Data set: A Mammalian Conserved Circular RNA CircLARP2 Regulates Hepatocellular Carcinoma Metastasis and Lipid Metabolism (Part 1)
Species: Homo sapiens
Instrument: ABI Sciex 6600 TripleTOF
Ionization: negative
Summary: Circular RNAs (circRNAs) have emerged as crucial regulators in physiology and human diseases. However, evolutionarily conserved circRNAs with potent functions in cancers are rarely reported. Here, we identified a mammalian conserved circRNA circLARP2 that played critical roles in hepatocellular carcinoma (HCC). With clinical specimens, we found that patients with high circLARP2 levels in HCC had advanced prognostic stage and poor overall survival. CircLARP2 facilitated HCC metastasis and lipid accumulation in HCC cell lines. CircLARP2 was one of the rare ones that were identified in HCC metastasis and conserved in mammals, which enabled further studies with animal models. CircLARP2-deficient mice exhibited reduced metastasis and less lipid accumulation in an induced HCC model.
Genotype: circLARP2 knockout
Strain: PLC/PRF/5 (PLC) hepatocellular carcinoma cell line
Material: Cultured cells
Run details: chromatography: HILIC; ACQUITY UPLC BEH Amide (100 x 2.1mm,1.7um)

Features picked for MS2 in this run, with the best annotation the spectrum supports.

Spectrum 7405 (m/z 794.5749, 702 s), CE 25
(140.0115,43) [C2H7NO4P-], (196.0383,38), (279.2336,33), (281.2491,88) [C18H33O2-], (283.2652,369) [C18H35O2-], (287.2765,31), (305.2504,73) [C20H33O2-], (307.2660,68) [C20H35O2-], (331.2657,1000) [C22H35O2-], (333.2817,41) [C22H37O2-], (480.3127,56), (794.5734,203) [C45H81NO8P- (precursor)]
Assignment: phosphatidylethanolamine; PE 18:0_22:4; C45H82NO8P; [M-H]-.

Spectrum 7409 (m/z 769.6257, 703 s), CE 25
(78.9581,153), (140.0116,20) [C2H7NO4P-], (168.0430,407) [C4H11NO4P-], (196.0377,14), (281.2493,50) [C18H33O2-], (282.2537,32), (283.2655,139) [C18H35O2-], (284.2692,94), (295.2659,22) [C19H35O2-], (296.2693,22), (305.2499,349) [C20H33O2-], (306.2532,295), (307.2667,17), (480.3152,16), (769.6285,1000) [C44H86N2O6P- (precursor)]
Assignment: The ion is C44H86N2O6P-. Another ion of the same compound would help confirm this.

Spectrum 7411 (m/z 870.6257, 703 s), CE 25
(112.9853,118), (170.0979,61) [C12H12N-], (186.8344,55), (283.2649,328) [C18H35O2-], (293.2497,81) [C19H33O2-], (297.2803,76) [C19H37O2-], (305.2500,264) [C20H33O2-], (307.2642,61), (309.2812,58) [C20H37O2-], (319.2652,1000) [C21H35O2-], (508.3405,61), (810.6075,501), (811.4510,50), (858.4869,54)
Assignment: Level 3: PC 18:0_21:3 | C47H88NO8P | [M+HCOO]-.

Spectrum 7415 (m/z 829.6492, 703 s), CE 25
(78.9582,63), (168.0428,188) [C4H11NO4P-], (281.2502,37), (769.6254,1000) [C44H86N2O6P- (loss of C2H4O2)]
Assignment: [M+HCOO]- of SM 40:2;O2, C45H89N2O6P (rule-based lipid annotation).

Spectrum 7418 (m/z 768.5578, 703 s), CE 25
(140.0115,37), (281.2496,46) [C18H33O2-], (283.2653,347) [C18H35O2-], (305.2496,1000) [C20H33O2-], (480.3110,61) [C23H47NO7P-], (768.5586,146) [C43H79NO8P- (precursor)]
Assignment: Head-group and chain ions give phosphatidylethanolamine: PE 18:0_20:3, C43H80NO8P, [M-H]-. Chain lengths come from the fragments; sn-positions and double-bond positions are open.

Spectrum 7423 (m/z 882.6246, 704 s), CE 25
(217.8190,80), (230.0065,65), (265.0386,55), (303.2339,1000) [C20H31O2-], (305.2483,81), (311.2971,412) [C20H39O2-], (775.9621,63), (822.6113,366)
Assignment: The ion is C49H89NO10P-. Class: Glycerophospholipids.

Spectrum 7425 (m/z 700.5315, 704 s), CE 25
(253.2180,418) [C16H29O2-], (255.2338,164) [C16H31O2-], (281.2496,1000) [C18H33O2-], (436.2836,80) [C21H43NO6P-], (464.3185,31), (700.5316,230) [C39H75NO7P- (precursor)]
Assignment: Ion C39H75NO7P-, likely [M-H]- of C39H76NO7P; structure open. Class: Glycerophospholipids.

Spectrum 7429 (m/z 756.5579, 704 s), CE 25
(140.0110,31), (255.2330,44) [C16H31O2-], (267.2341,78) [C17H31O2-], (269.2500,46) [C17H33O2-], (279.2339,751) [C18H31O2-], (281.2496,656) [C18H33O2-], (283.2650,96) [C18H35O2-], (293.2493,292) [C19H33O2-], (295.2655,205) [C19H35O2-], (297.2816,99) [C19H37O2-], (307.2653,1000) [C20H35O2-], (309.2798,36), (321.2801,92) [C21H37O2-], (466.3316,86) [C23H49NO6P-]
Assignment: Level 3: PE 37:2 | C42H80NO8P | [M-H]-.

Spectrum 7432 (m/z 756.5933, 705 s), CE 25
(140.0116,45) [C2H7NO4P-], (255.2331,36), (267.2344,67) [C17H31O2-], (269.2504,57), (279.2339,802) [C18H31O2-], (281.2496,629) [C18H33O2-], (283.2646,85) [C18H35O2-], (293.2496,357) [C19H33O2-], (295.2656,189) [C19H35O2-], (297.2821,112), (307.2652,1000) [C20H35O2-], (321.2814,74) [C21H37O2-], (466.3314,66) [C23H49NO6P-]
Assignment: Ion C43H83NO7P-, likely [M-H]- of C43H84NO7P; structure open. Class: Glycerophospholipids.

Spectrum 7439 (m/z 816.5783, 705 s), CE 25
(78.9581,136), (152.9954,269) [C3H6O5P-], (279.2338,566) [C18H31O2-], (281.2496,488) [C18H33O2-], (283.2653,233) [C18H35O2-], (307.2653,1000) [C20H35O2-], (309.2806,102) [C20H37O2-], (311.2973,224) [C20H39O2-], (339.3295,40), (417.2439,32), (419.2586,148) [C21H40O6P-], (437.2685,64) [C21H42O7P-], (447.2894,152) [C23H44O6P-], (465.3001,54) [C23H46O7P-], (466.3317,78) [C23H49NO6P-], (494.3644,32), (729.5475,341) [C41H78O8P- (loss of C3H5NO2)], (756.5942,675), (816.5830,89) [C44H83NO10P- (precursor)]
Assignment: The ion is C44H83NO10P-. Class: Glycerophospholipids.

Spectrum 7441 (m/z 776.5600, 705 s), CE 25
(78.9581,32), (140.0115,33), (241.2190,32), (253.2190,210) [C16H29O2-], (255.2341,282) [C16H31O2-], (269.2498,51) [C17H33O2-], (281.2498,156) [C18H33O2-], (282.2530,181), (283.2575,157), (284.2662,107), (285.2638,84), (303.2343,117) [C20H31O2-], (329.2499,1000) [C22H33O2-], (331.2660,246) [C22H35O2-], (357.2797,132), (446.3051,45) [C23H45NO5P-], (462.2999,30), (464.3165,123) [C23H47NO6P-], (716.5514,152)
Assignment: Ion C45H79NO7P-, likely [M-H]- of C45H80NO7P; structure open. Class: Glycerophospholipids.

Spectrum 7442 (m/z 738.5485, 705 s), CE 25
(291.2339,501) [C19H31O2-], (305.2496,1000) [C20H33O2-], (319.2649,33), (432.2921,35), (450.2998,113) [C22H45NO6P-], (464.3151,65) [C23H47NO6P-], (738.5468,188) [C42H77NO7P- (precursor)]
Assignment: Ion C42H77NO7P-, likely [M-H]- of C42H78NO7P; structure open. Class: Glycerophospholipids.
